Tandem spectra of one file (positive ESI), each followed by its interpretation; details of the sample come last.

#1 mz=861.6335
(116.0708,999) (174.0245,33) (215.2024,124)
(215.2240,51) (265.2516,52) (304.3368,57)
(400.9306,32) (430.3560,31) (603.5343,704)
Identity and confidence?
No confident match or formula. It comes off at 1.9 min.

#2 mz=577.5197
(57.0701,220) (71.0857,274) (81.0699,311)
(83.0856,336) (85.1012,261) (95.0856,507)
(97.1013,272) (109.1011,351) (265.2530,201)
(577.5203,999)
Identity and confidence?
Tentative composition C37H69O4+. It comes off at 1.9 min.
Fragment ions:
57.0701: C4H9+
71.0857: C5H11+
81.0699: C6H9+
83.0856: C6H11+
85.1012: C6H13+
95.0856: C7H11+
97.1013: C7H13+
109.1011: C8H13+
265.2530: C18H33O+
577.5203: C37H69O4+ (precursor)

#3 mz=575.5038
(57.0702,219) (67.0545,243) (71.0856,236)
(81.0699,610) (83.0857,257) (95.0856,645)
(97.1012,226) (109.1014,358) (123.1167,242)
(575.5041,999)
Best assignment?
Composition C37H67O4+; not identified further. It comes off at 1.9 min.
Fragment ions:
57.0702: C4H9+
67.0545: C5H7+
71.0856: C5H11+
81.0699: C6H9+
83.0857: C6H11+
95.0856: C7H11+
97.1012: C7H13+
109.1014: C8H13+
123.1167: C9H15+
575.5041: C37H67O4+ (precursor)

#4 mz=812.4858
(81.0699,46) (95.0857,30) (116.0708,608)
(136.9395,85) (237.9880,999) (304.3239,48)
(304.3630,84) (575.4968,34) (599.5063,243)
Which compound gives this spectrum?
No annotation. It comes off at 1.9 min.

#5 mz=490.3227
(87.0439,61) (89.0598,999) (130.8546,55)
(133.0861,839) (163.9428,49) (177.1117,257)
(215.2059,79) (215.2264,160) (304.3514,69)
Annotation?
Likely formula C21H44O11 ([M+NH4]+, ion C21H48NO11+). Class: Organooxygen compounds. It comes off at 1.9 min.
Fragment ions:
87.0439: C4H7O2+
89.0598: C4H9O2+
133.0861: C6H13O3+
177.1117: C8H17O4+
Possible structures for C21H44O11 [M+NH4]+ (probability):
COCCOCCOCCOCCOCCOCCOCCOCCOCCOCCO 0.30
OCCOCCOCCOCCOCCCOCCOCCOCCOCCOCCO (in silico) 0.03
CC(O)COCCOCCOCCOCCOCCOCCOCCOCCOCCO 0.03
other 0.64

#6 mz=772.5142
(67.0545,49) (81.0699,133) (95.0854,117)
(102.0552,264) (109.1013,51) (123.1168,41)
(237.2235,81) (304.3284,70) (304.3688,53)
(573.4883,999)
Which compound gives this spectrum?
Lipid PS 35:3 (C41H74NO10P, [M+H]+); chains and positions are not fixed. It comes off at 1.9 min.
Fragment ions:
67.0545: C5H7+
81.0699: C6H9+
95.0854: C7H11+
102.0552: C4H8NO2+
109.1013: C8H13+
123.1168: C9H15+
573.4883: C37H65O4+ (C4H10NO6P lost)

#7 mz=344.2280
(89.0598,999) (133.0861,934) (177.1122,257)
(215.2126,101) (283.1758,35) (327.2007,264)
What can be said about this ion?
[M+NH4]+ of C14H30O8: heptaethylene glycol, OCCOCCOCCOCCOCCOCCOCCO. It comes off at 1.9 min.
Fragment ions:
89.0598: C4H9O2+
133.0861: C6H13O3+
177.1122: C8H17O4+ (C6H17NO4 lost)
327.2007: C14H31O8+ (NH3 lost)
Possible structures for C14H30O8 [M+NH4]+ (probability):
heptaethylene glycol, OCCOCCOCCOCCOCCOCCOCCO 0.95
other 0.05

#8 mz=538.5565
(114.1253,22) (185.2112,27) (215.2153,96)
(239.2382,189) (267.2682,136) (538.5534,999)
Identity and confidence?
Composition C35H72NO2+; not identified further. It comes off at 1.9 min.
Fragment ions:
239.2382: C16H31O+
267.2682: C18H35O+
538.5534: C35H72NO2+ (precursor)
Possible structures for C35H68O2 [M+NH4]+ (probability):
heptadecyl (E)-octadec-9-enoate, CCCCCCCCC=CCCCCCCCC(=O)OCCCCCCCCCCCCCCCCC 0.13
tridecyl (Z)-docos-13-enoate, CCCCCCCCC=CCCCCCCCCCCCC(=O)OCCCCCCCCCCCCC 0.04
other 0.83

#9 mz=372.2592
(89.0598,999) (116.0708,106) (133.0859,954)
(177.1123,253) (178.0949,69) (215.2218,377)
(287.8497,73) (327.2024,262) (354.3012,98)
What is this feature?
Likely formula C16H34O8 ([M+NH4]+, ion C16H38NO8+). It comes off at 1.9 min.
Fragment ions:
89.0598: C4H9O2+
133.0859: C6H13O3+
177.1123: C8H17O4+ (C8H21NO4 lost)
327.2024: C14H31O8+ (C2H7N lost)
Possible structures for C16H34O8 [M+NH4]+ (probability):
CCOCCOCCOCCOCCOCCOCCOCCO 0.30
other 0.70

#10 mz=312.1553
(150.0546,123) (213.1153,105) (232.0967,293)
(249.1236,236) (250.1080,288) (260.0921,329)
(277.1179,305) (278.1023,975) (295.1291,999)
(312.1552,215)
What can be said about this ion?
Likely formula C14H18N2O5 ([M+NH4]+, ion C14H22N3O5+). It comes off at 2.2 min.
Fragment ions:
150.0546: C8H8NO2+ (C6H14N2O3 lost)
232.0967: C13H14NO3+ (CH8N2O2 lost)
249.1236: C13H17N2O3+ (CH5NO2 lost)
250.1080: C13H16NO4+ (CH6N2O lost)
277.1179: C14H17N2O4+ (H2O + NH3 lost)
295.1291: C14H19N2O5+ (NH3 lost)
312.1552: C14H22N3O5+ (precursor)
Possible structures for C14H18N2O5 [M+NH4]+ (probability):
NC(=O)CCC(C(=O)O)N1C(=O)C2C3CCC(C3)C2C1=O 0.18
NC(=O)C(CCC(=O)O)N1C(=O)C2C3CCC(C3)C2C1=O 0.03
other 0.79

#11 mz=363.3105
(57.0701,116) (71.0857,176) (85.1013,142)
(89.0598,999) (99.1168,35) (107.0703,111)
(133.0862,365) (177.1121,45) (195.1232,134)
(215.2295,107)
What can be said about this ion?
Tentative: 3,6,9,12-Tetraoxatetracosan-1-ol (C20H42O5, [M+H]+), CCCCCCCCCCCCOCCOCCOCCOCCO, or a close isomer. Branching and double-bond position are not determined by this spectrum. It comes off at 2.2 min.
Fragment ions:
57.0701: C4H9+
71.0857: C5H11+
85.1013: C6H13+
99.1168: C7H15+
107.0703: C4H11O3+
195.1232: C8H19O5+ (C12H24 lost)

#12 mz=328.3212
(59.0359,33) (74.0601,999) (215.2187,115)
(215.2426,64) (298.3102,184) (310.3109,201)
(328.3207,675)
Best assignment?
Composition C20H42NO2+; not identified further. It comes off at 2.2 min.
Fragment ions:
74.0601: C3H8NO+
298.3102: C19H40NO+ (CH2O lost)
310.3109: C20H40NO+ (H2O lost)
328.3207: C20H42NO2+ (precursor)

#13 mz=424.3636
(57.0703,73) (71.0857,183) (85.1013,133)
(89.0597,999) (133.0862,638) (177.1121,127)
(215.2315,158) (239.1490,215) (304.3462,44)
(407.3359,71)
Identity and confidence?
Laureth-5, CCCCCCCCCCCCOCCOCCOCCOCCOCCO or a close isomer (C22H46O6, [M+NH4]+). It comes off at 2.2 min.
Fragment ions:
57.0703: C4H9+
71.0857: C5H11+
85.1013: C6H13+
239.1490: C10H23O6+ (C12H27N lost)
407.3359: C22H47O6+ (NH3 lost)
Possible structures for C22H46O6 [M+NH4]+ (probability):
Laureth-5, CCCCCCCCCCCCOCCOCCOCCOCCOCCO 0.48
CCCCCC(C)CCCCCOCCOCCOCCOCCOCCO 0.07
CCCCCCCCC(C)CCOCCOCCOCCOCCOCCO 0.06
CCCCCCC(C)CCCCOCCOCCOCCOCCOCCO 0.03
other 0.36

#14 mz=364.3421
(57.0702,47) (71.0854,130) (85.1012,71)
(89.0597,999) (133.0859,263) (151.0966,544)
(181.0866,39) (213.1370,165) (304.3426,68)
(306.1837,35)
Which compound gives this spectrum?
Likely formula C20H42O4 ([M+NH4]+, ion C20H46NO4+). Class: Organooxygen compounds. It comes off at 2.3 min.
Fragment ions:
57.0702: C4H9+
71.0854: C5H11+
85.1012: C6H13+
151.0966: C6H15O4+
Possible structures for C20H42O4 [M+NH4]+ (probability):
2-[2-(2-tetradecoxyethoxy)ethoxy]ethanol, CCCCCCCCCCCCCCOCCOCCOCCO 0.59
other 0.41

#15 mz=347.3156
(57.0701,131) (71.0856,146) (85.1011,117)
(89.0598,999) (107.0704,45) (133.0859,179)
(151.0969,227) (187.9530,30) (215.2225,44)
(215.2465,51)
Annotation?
Likely formula C20H42O4 ([M+H]+, ion C20H43O4+). It comes off at 2.3 min.
Fragment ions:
57.0701: C4H9+
71.0856: C5H11+
85.1011: C6H13+
107.0704: C4H11O3+
151.0969: C6H15O4+ (C14H28 lost)
Possible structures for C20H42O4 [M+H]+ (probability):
2-[2-(2-tetradecoxyethoxy)ethoxy]ethanol, CCCCCCCCCCCCCCOCCOCCOCCO 0.54
other 0.46

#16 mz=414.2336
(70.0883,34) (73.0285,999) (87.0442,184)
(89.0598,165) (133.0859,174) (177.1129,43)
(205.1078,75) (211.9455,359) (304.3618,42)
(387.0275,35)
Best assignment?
Likely formula C17H32O10 ([M+NH4]+, ion C17H36NO10+). It comes off at 2.4 min.
Fragment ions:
73.0285: C3H5O2+
87.0442: C4H7O2+
89.0598: C4H9O2+
133.0859: C6H13O3+
177.1129: C8H17O4+
205.1078: C9H17O5+

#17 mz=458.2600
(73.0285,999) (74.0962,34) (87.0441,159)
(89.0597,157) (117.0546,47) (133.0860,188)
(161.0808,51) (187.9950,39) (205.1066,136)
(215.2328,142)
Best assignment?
Likely formula C19H36O11 ([M+NH4]+, ion C19H40NO11+). It comes off at 2.4 min.
Fragment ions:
73.0285: C3H5O2+
87.0441: C4H7O2+
89.0597: C4H9O2+
117.0546: C5H9O3+
133.0860: C6H13O3+
161.0808: C7H13O4+
205.1066: C9H17O5+

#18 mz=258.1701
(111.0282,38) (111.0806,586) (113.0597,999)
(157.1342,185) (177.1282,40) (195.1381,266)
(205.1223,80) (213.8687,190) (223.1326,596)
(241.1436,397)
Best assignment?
Composition C13H24NO4+; not identified further. It comes off at 2.4 min.
Fragment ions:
111.0806: C7H11O+ (C6H13NO3 lost)
113.0597: C6H9O2+ (C7H15NO2 lost)
195.1381: C12H19O2+ (CH5NO2 lost)
205.1223: C13H17O2+ (2 H2O + NH3 lost)
223.1326: C13H19O3+ (H2O + NH3 lost)
241.1436: C13H21O4+ (NH3 lost)

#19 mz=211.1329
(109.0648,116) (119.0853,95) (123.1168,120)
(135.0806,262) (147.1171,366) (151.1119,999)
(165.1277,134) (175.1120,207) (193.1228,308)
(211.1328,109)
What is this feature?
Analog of Methyl jasmonate (CCC=CCC1C(=O)CCC1CC(=O)OC); mass difference -14.0157, -CH2. So [M+H]+ of C12H18O3. The scaffold is a hypothesis. It comes off at 2.5 min.
Fragment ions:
109.0648: C7H9O+ (C5H10O2 lost)
119.0853: C9H11+ (C3H8O3 lost)
123.1168: C9H15+ (C3H4O3 lost)
135.0806: C9H11O+ (C3H8O2 lost)
147.1171: C11H15+ (CH2O2 + H2O lost)
151.1119: C10H15O+ (C2H4O2 lost)
165.1277: C11H17O+ (CH2O2 lost)
175.1120: C12H15O+ (2 H2O lost)
193.1228: C12H17O2+ (H2O lost)
211.1328: C12H19O3+ (precursor)

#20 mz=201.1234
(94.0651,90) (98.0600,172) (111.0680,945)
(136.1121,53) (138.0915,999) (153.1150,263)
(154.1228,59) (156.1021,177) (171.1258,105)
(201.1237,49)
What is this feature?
Tentative composition C9H17N2O3+. It comes off at 2.5 min.
Fragment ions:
94.0651: C6H8N+ (C3H9NO3 lost)
98.0600: C5H8NO+ (C4H9NO2 lost)
138.0915: C8H12NO+ (CH5NO2 lost)
156.1021: C8H14NO2+ (CH3NO lost)
201.1237: C9H17N2O3+ (precursor)

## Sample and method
Source: Komagataella phaffii
Mass spectrometer: Q Exactive HF
Run details: material: yeast cells lipid extract; method: 2D HILIC-RP LC-MS/MS, positive mode, Q Exactive HF, data-dependent
Project: Komagataella phaffii lipids 2D RP HILIC
Accession: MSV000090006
